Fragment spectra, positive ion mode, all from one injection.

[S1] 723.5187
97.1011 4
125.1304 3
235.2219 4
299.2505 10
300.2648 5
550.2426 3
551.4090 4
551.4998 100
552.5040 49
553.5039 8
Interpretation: Ion formula probably C38H76O10P+. It comes off at 403 s.
Annotated peaks: 551.4998 C35H67O4+

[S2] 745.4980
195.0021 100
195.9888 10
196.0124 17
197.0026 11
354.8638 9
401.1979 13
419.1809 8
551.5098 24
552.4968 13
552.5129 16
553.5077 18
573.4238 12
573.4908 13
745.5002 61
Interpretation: Ion formula probably C38H75NaO10P+. It comes off at 398 s.
Annotated peaks: 195.0021 C3H9NaO6P+ | 419.1809 C17H33NaO8P+ | 573.4908 C37H65O4+ | 745.5002 C38H75NaO10P+ precursor

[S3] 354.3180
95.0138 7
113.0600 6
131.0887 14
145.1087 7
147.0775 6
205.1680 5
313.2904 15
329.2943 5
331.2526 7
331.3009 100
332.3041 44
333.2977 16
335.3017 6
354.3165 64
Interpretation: No annotation. It comes off at 425 s.

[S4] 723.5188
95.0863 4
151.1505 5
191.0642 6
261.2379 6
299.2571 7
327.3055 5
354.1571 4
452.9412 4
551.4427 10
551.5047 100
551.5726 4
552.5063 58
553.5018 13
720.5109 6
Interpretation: Ion formula probably C38H76O10P+. It comes off at 394 s.
Annotated peaks: 95.0863 C7H11+ | 299.2571 C18H35O3+ | 327.3055 C24H39+ | 551.4427 C30H64O6P+ | 551.5047 C35H67O4+

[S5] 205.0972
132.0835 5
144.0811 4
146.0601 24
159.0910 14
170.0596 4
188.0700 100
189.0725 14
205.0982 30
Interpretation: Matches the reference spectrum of Tryptophan. Formula C11H12N2O2, ion [M+H]+, structure NC(Cc1c[nH]c2ccccc12)C(=O)O. The spectrum does not separate it from O=C(O)CNCc1c[nH]c2ccccc12. It comes off at 85 s.
Annotated peaks: 144.0811 C10H10N+ (loss of CH3NO2) | 146.0601 C9H8NO+ (loss of C2H5NO) | 159.0910 C10H11N2+ (loss of CH2O2) | 170.0596 C11H8NO+ (loss of H2O + NH3) | 188.0700 C11H10NO2+ (loss of NH3) | 205.0982 C11H13N2O2+ precursor

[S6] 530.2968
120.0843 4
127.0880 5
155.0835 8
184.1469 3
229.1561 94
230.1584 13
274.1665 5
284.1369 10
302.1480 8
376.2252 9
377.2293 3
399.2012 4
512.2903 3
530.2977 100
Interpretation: Likely formula C27H39N5O6 ([M+H]+, ion C27H40N5O6+). It comes off at 192 s.
Annotated peaks: 155.0835 C12H11+ | 530.2977 C27H40N5O6+ precursor
Candidates for C27H39N5O6 [M+H]+, with the chance of each: CCC(C)C(NC(=O)C1CCCN1C(=O)C(Cc1ccccc1)NC(=O)C1CCCN1C(=O)CN)C(=O)O (0.45) | CC(C)CC(NC(=O)C1CCCN1C(=O)C(Cc1ccccc1)NC(=O)C1CCCN1C(=O)CN)C(=O)O (0.14) | something else (0.41)

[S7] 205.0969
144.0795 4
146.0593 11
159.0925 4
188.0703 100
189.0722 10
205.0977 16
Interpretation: Ion formula C11H13N2O2+; adduct and structure open. It comes off at 83 s.
Annotated peaks: 146.0593 C9H8NO+ (loss of C2H5NO) | 188.0703 C11H10NO2+ (loss of NH3) | 205.0977 C11H13N2O2+ precursor

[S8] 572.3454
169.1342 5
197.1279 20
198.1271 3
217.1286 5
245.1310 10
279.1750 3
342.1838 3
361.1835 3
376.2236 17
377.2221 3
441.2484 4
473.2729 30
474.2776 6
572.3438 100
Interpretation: Likely formula C30H45N5O6 ([M+H]+, ion C30H46N5O6+). It comes off at 203 s.
Annotated peaks: 169.1342 C9H17N2O+ | 197.1279 C10H17N2O2+ | 198.1271 C14H16N+ | 217.1286 C8H17N4O3+ | 245.1310 C19H17+ | 279.1750 C20H23O+ | 342.1838 C19H24N3O3+ | 361.1835 C18H25N4O4+ | 473.2729 C25H37N4O5+ (loss of C5H9NO) | 572.3438 C30H46N5O6+ precursor
Candidates for C30H45N5O6 [M+H]+, with the chance of each: CC(C)CC(NC(=O)C(Cc1ccccc1)NC(=O)C1CCCN1C(=O)C1CCCN1C(=O)C(N)C(C)C)C(=O)O (0.45) | CCC(C)C(NC(=O)C(Cc1ccccc1)NC(=O)C1CCCN1C(=O)C1CCCN1C(=O)C(N)C(C)C)C(=O)O (in silico) (0.04) | something else (0.51)

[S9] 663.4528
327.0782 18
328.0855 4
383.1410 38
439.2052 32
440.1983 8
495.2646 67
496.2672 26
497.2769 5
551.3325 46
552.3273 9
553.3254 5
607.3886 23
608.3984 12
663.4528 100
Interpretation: [M+H]+ of C42H63O4P. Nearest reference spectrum Tris(2,4-di-tert-butylphenyl)phosphate, CC(C)(C)c1ccc(OP(=O)(Oc2ccc(C(C)(C)C)cc2C(C)(C)C)Oc2ccc(C(C)(C)C)cc2C(C)(C)C)c(C(C)(C)C)c1; the fit is partial, so an isomer is as likely. It comes off at 554 s.
Annotated peaks: 383.1410 C22H24O4P+ | 439.2052 C26H32O4P+ | 495.2646 C30H40O4P+ | 497.2769 C30H42O4P+ | 551.3325 C34H48O4P+ | 607.3886 C38H56O4P+ (loss of C4H8) | 663.4528 C42H64O4P+ precursor

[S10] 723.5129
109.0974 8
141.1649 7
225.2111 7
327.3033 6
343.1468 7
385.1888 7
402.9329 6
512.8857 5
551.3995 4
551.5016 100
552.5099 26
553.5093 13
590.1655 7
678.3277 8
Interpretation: Ion formula probably C38H76O10P+. It comes off at 383 s.
Annotated peaks: 141.1649 C10H21+ | 327.3033 C24H39+ | 385.1888 C23H30O3P+ | 551.5016 C35H67O4+

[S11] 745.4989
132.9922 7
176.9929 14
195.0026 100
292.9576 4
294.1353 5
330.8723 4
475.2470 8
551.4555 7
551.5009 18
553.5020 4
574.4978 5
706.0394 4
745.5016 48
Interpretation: Likely formula C38H75O10P ([M+Na]+, ion C38H75NaO10P+). It comes off at 404 s.

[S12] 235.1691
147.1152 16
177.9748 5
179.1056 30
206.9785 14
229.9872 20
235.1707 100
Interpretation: Ion formula C15H23O2+; adduct and structure open. It comes off at 306 s.
Annotated peaks: 147.1152 C11H15+ (loss of C4H8O2) | 179.1056 C11H15O2+ (loss of C4H8) | 235.1707 C15H23O2+ precursor

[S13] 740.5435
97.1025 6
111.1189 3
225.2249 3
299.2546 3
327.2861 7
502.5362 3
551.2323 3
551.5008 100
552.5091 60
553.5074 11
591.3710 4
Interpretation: Level 3: PG 32:0 | C38H75O10P | [M+NH4]+. It comes off at 568 s.
Annotated peaks: 97.1025 C7H13+ | 327.2861 C20H39O3+ | 551.5008 C35H67O4+

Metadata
Organism: Staphylococcus aureus
Acquired on: maXis
Sample metadata: extract: ethyl acetate/methanol 50/50, SPE Oasis HLB; material: bacterial isolate extract; clinical group: atopic dermatitis
Dataset: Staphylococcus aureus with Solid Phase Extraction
